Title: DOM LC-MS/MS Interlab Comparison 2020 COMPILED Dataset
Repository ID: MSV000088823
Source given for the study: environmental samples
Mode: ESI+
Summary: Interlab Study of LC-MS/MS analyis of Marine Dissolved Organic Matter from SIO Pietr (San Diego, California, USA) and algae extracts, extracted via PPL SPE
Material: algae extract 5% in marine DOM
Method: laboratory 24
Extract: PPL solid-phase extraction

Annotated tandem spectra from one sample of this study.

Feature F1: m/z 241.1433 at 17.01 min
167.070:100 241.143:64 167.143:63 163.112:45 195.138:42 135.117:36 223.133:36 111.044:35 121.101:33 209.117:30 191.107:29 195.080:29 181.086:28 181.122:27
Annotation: The ion is C13H21O4+.
Assigned peaks: 111.044 C6H7O2+; 121.101 C9H13+; 135.117 C10H15+; 163.112 C11H15O+ loss of C2H6O3; 167.070 C9H11O3+ loss of C4H10O; 167.143 C11H19O+ loss of C2H2O3; 181.086 C10H13O3+ loss of C3H8O; 181.122 C11H17O2+ loss of C2H4O2; 191.107 C12H15O2+ loss of CH6O2; 195.138 C12H19O2+ loss of CH2O2; 209.117 C12H17O3+ loss of CH4O; 223.133 C13H19O3+ loss of H2O; 241.143 precursor

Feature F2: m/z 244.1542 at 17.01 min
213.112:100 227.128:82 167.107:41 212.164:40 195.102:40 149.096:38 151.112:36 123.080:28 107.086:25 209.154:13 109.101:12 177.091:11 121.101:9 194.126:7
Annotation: The ion is C12H22NO4+.
Assigned peaks: 107.086 C8H11+; 109.101 C8H13+; 121.101 C9H13+; 123.080 C8H11O+; 149.096 C10H13O+ loss of C2H9NO3; 151.112 C10H15O+ loss of C2H7NO3; 167.107 C10H15O2+ loss of C2H7NO2; 177.091 C11H13O2+ loss of CH9NO2; 195.102 C11H15O3+ loss of CH7NO; 213.112 C11H17O4+ loss of CH5N; 227.128 C12H19O4+ loss of NH3

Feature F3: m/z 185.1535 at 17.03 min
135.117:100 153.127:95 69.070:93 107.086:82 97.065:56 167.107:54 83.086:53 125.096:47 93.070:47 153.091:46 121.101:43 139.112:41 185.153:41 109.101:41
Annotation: C11H21O2+; most likely C11H20O2 as [M+H]+. No structure assigned.
Assigned peaks: 69.070 C5H9+; 83.086 C6H11+; 93.070 C7H9+ loss of C4H12O2; 97.065 C6H9O+ loss of C5H12O; 107.086 C8H11+ loss of C3H10O2; 109.101 C8H13+ loss of C3H8O2; 121.101 C9H13+ loss of C2H8O2; 125.096 C8H13O+ loss of C3H8O; 135.117 C10H15+ loss of CH6O2; 139.112 C9H15O+ loss of C2H6O; 153.127 C10H17O+ loss of CH4O; 185.153 precursor

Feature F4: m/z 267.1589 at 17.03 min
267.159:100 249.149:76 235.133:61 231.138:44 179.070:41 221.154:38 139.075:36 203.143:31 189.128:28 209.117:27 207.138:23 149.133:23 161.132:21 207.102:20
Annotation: The ion is C15H23O4+.
Assigned peaks: 139.075 C8H11O2+; 149.133 C11H17+; 161.132 C12H17+; 179.070 C10H11O3+ loss of C5H12O; 189.128 C13H17O+ loss of C2H6O3; 203.143 C14H19O+ loss of CH2O2 + H2O; 207.102 C12H15O3+ loss of C3H8O; 207.138 C13H19O2+ loss of C2H4O2; 209.117 C12H17O3+ loss of C3H6O; 221.154 C14H21O2+ loss of CH2O2; 231.138 C15H19O2+ loss of 2 H2O; 235.133 C14H19O3+ loss of CH4O; 249.149 C15H21O3+ loss of H2O; 267.159 precursor

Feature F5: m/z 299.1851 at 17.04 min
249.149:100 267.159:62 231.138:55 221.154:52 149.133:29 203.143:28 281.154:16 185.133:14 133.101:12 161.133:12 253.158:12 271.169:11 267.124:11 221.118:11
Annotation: C16H27O5+; most likely C16H26O5 as [M+H]+. No structure assigned.
Assigned peaks: 133.101 C10H13+; 149.133 C11H17+; 161.133 C12H17+; 185.133 C14H17+; 203.143 C14H19O+ loss of C2H8O4; 221.118 C13H17O3+ loss of C3H10O2; 221.154 C14H21O2+ loss of C2H6O3; 231.138 C15H19O2+ loss of CH8O3; 249.149 C15H21O3+ loss of CH6O2; 267.159 C15H23O4+ loss of CH4O

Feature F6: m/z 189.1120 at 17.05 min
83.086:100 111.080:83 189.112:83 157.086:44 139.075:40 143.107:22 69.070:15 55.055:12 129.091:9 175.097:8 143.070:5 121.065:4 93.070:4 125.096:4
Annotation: The ion is C9H17O4+.
Assigned peaks: 55.055 C4H7+; 69.070 C5H9+; 83.086 C6H11+; 93.070 C7H9+ loss of C2H8O4; 111.080 C7H11O+ loss of C2H6O3; 121.065 C8H9O+ loss of CH8O3; 129.091 C7H13O2+ loss of C2H4O2; 139.075 C8H11O2+ loss of CH6O2; 143.070 C7H11O3+ loss of C2H6O; 143.107 C8H15O2+ loss of CH2O2; 157.086 C8H13O3+ loss of CH4O; 175.097 C8H15O4+ loss of CH2; 189.112 precursor

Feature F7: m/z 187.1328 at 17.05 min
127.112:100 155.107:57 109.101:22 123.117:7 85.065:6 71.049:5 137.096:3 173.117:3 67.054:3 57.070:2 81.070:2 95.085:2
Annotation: The ion is C10H19O3+. May be an in-source fragment.
Assigned peaks: 71.049 C4H7O+; 85.065 C5H9O+; 109.101 C8H13+ loss of C2H6O3; 123.117 C9H15+ loss of CH2O2 + H2O; 127.112 C8H15O+ loss of C2H4O2; 155.107 C9H15O2+ loss of CH4O

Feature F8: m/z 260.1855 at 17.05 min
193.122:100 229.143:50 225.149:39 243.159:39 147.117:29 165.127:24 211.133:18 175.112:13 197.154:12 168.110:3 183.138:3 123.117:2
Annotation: The ion is C13H26NO4+.
Assigned peaks: 147.117 C11H15+; 165.127 C11H17O+ loss of C2H9NO3; 175.112 C12H15O+ loss of CH11NO3; 193.122 C12H17O2+ loss of CH9NO2; 197.154 C12H21O2+ loss of CH5NO2; 211.133 C12H19O3+ loss of CH7NO; 225.149 C13H21O3+ loss of H2O + NH3; 229.143 C12H21O4+ loss of CH5N; 243.159 C13H23O4+ loss of NH3

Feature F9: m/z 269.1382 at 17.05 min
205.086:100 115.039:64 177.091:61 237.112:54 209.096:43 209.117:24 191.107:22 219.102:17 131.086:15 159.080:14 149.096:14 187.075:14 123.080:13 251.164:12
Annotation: The ion is C14H21O5+.
Assigned peaks: 115.039 C5H7O3+; 123.080 C8H11O+; 131.086 C10H11+; 149.096 C10H13O+; 159.080 C11H11O+; 177.091 C11H13O2+ loss of C3H8O3; 187.075 C12H11O2+ loss of C2H10O3; 191.107 C12H15O2+ loss of C2H6O3; 205.086 C12H13O3+ loss of C2H8O2; 209.117 C12H17O3+ loss of C2H4O2; 219.102 C13H15O3+ loss of CH6O2; 237.112 C13H17O4+ loss of CH4O

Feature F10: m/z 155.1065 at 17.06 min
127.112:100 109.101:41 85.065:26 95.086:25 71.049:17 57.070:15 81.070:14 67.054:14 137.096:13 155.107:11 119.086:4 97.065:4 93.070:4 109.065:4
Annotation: The ion is C9H15O2+. May be an in-source fragment of F7.
Assigned peaks: 57.070 C4H9+ loss of C5H6O2; 67.054 C5H7+ loss of C4H8O2; 71.049 C4H7O+ loss of C5H8O; 81.070 C6H9+ loss of C3H6O2; 85.065 C5H9O+ loss of C4H6O; 93.070 C7H9+ loss of C2H6O2; 95.086 C7H11+ loss of C2H4O2; 97.065 C6H9O+ loss of C3H6O; 109.101 C8H13+ loss of CH2O2; 119.086 C9H11+ loss of 2 H2O; 127.112 C8H15O+ loss of CO; 137.096 C9H13O+ loss of H2O; 155.107 precursor

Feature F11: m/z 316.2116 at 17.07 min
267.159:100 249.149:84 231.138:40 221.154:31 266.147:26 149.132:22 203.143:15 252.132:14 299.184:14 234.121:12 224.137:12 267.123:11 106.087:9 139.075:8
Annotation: C16H30NO5+; most likely C16H26O5 as [M+NH4]+. No structure assigned.
Assigned peaks: 139.075 C8H11O2+; 149.132 C11H17+; 203.143 C14H19O+; 221.154 C14H21O2+ loss of C2H9NO3; 231.138 C15H19O2+ loss of CH11NO3; 249.149 C15H21O3+ loss of CH9NO2; 267.159 C15H23O4+ loss of CH7NO

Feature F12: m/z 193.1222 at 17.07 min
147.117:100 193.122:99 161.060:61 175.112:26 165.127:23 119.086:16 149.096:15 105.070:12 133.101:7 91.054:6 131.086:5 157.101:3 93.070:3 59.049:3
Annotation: The ion is C12H17O2+.
Assigned peaks: 91.054 C7H7+; 105.070 C8H9+ loss of C4H8O2; 119.086 C9H11+ loss of C3H6O2; 131.086 C10H11+ loss of C2H6O2; 133.101 C10H13+ loss of C2H4O2; 147.117 C11H15+ loss of CH2O2; 149.096 C10H13O+ loss of C2H4O; 165.127 C11H17O+ loss of CO; 175.112 C12H15O+ loss of H2O; 193.122 precursor
Ranked candidates for C12H18O3 [M+H-H2O]+: Jasmonic acid, CCC=CCC1C(=O)CCC1CC(=O)O: 0.14; something else: 0.86

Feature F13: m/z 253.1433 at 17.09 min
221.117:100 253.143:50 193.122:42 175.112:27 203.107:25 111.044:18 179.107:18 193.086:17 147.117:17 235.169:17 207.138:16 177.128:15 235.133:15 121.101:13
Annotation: The ion is C14H21O4+.
Assigned peaks: 111.044 C6H7O2+; 121.101 C9H13+; 147.117 C11H15+; 175.112 C12H15O+ loss of C2H6O3; 177.128 C12H17O+ loss of C2H4O3; 179.107 C11H15O2+ loss of C3H6O2; 193.086 C11H13O3+ loss of C3H8O; 193.122 C12H17O2+ loss of C2H4O2; 203.107 C13H15O2+ loss of CH6O2; 207.138 C13H19O2+ loss of CH2O2; 221.117 C13H17O3+ loss of CH4O; 235.133 C14H19O3+ loss of H2O; 253.143 precursor

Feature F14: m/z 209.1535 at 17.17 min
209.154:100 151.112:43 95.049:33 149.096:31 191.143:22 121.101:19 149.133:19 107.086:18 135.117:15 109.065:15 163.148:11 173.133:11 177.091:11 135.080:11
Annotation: The ion is C13H21O2+.
Assigned peaks: 95.049 C6H7O+; 107.086 C8H11+; 109.065 C7H9O+; 121.101 C9H13+ loss of C4H8O2; 135.080 C9H11O+ loss of C4H10O; 135.117 C10H15+ loss of C3H6O2; 149.096 C10H13O+ loss of C3H8O; 149.133 C11H17+ loss of C2H4O2; 151.112 C10H15O+ loss of C3H6O; 163.148 C12H19+ loss of CH2O2; 173.133 C13H17+ loss of 2 H2O; 191.143 C13H19O+ loss of H2O; 209.154 precursor

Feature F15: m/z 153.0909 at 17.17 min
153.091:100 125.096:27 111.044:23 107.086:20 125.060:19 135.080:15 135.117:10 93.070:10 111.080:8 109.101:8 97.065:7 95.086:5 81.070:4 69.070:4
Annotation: The ion is C9H13O2+.
Assigned peaks: 69.070 C5H9+ loss of C4H4O2; 81.070 C6H9+ loss of C3H4O2; 93.070 C7H9+ loss of C2H4O2; 95.086 C7H11+ loss of C2H2O2; 97.065 C6H9O+ loss of C3H4O; 107.086 C8H11+ loss of CH2O2; 109.101 C8H13+ loss of CO2; 111.044 C6H7O2+ loss of C3H6; 111.080 C7H11O+ loss of C2H2O; 125.060 C7H9O2+ loss of C2H4; 125.096 C8H13O+ loss of CO; 135.080 C9H11O+ loss of H2O; 153.091 precursor

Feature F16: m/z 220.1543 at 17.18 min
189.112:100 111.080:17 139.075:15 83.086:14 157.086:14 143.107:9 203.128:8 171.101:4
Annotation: C10H22NO4+; most likely C10H18O4 as [M+NH4]+. No structure assigned. Class: Fatty Acyls.
Assigned peaks: 83.086 C6H11+; 111.080 C7H11O+; 139.075 C8H11O2+ loss of C2H11NO2; 143.107 C8H15O2+ loss of C2H7NO2; 157.086 C8H13O3+ loss of C2H9NO; 171.101 C9H15O3+ loss of CH7NO; 189.112 C9H17O4+ loss of CH5N; 203.128 C10H19O4+ loss of NH3
Ranked candidates for C10H18O4 [M+NH4]+: Dimethyl suberate, COC(=O)CCCCCCC(=O)OC: 0.43; COC(=O)CCCCCCCC(=O)O: 0.04; Sebacic acid, O=C(O)CCCCCCCCC(=O)O: 0.03; something else: 0.50

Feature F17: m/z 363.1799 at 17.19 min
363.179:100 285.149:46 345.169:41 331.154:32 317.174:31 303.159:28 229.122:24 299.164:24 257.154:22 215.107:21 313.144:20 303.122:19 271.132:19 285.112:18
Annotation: C20H27O6+; most likely C20H26O6 as [M+H]+. No structure assigned.
Assigned peaks: 215.107 C14H15O2+; 229.122 C15H17O2+; 257.154 C17H21O2+; 271.132 C17H19O3+ loss of C3H8O3; 285.112 C17H17O4+ loss of C3H10O2; 285.149 C18H21O3+ loss of C2H6O3; 299.164 C19H23O3+ loss of CH2O2 + H2O; 303.122 C17H19O5+ loss of C3H8O; 303.159 C18H23O4+ loss of C2H4O2; 313.144 C19H21O4+ loss of CH6O2; 317.174 C19H25O4+ loss of CH2O2; 331.154 C19H23O5+ loss of CH4O; 345.169 C20H25O5+ loss of H2O; 363.179 precursor

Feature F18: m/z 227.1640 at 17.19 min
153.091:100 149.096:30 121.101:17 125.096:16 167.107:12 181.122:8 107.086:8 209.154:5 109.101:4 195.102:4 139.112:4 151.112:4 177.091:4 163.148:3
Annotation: The ion is C13H23O3+.
Assigned peaks: 107.086 C8H11+; 109.101 C8H13+; 121.101 C9H13+; 125.096 C8H13O+; 149.096 C10H13O+ loss of C3H10O2; 153.091 C9H13O2+ loss of C4H10O; 167.107 C10H15O2+ loss of C3H8O; 181.122 C11H17O2+ loss of C2H6O; 209.154 C13H21O2+ loss of H2O

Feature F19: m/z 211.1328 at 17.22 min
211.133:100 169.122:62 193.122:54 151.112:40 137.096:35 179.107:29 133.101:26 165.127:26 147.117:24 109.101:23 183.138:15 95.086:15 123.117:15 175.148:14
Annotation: The ion is C12H19O3+.
Assigned peaks: 95.086 C7H11+; 109.101 C8H13+; 123.117 C9H15+ loss of C3H4O3; 133.101 C10H13+ loss of C2H6O3; 137.096 C9H13O+ loss of C3H6O2; 147.117 C11H15+ loss of CH2O2 + H2O; 151.112 C10H15O+ loss of C2H4O2; 165.127 C11H17O+ loss of CH2O2; 169.122 C10H17O2+ loss of C2H2O; 179.107 C11H15O2+ loss of CH4O; 183.138 C11H19O2+ loss of CO; 193.122 C12H17O2+ loss of H2O; 211.133 precursor

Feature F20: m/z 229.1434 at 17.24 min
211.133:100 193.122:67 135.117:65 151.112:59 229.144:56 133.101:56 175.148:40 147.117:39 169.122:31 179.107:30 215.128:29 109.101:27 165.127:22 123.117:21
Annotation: C12H21O4+; most likely C12H20O4 as [M+H]+. No structure assigned.
Assigned peaks: 109.101 C8H13+; 123.117 C9H15+; 133.101 C10H13+ loss of C2H8O4; 135.117 C10H15+ loss of C2H6O4; 147.117 C11H15+ loss of CH6O4; 151.112 C10H15O+ loss of C2H6O3; 165.127 C11H17O+ loss of CH2O2 + H2O; 169.122 C10H17O2+ loss of C2H4O2; 179.107 C11H15O2+ loss of CH6O2; 193.122 C12H17O2+ loss of 2 H2O; 211.133 C12H19O3+ loss of H2O; 215.128 C11H19O4+ loss of CH2; 229.144 precursor
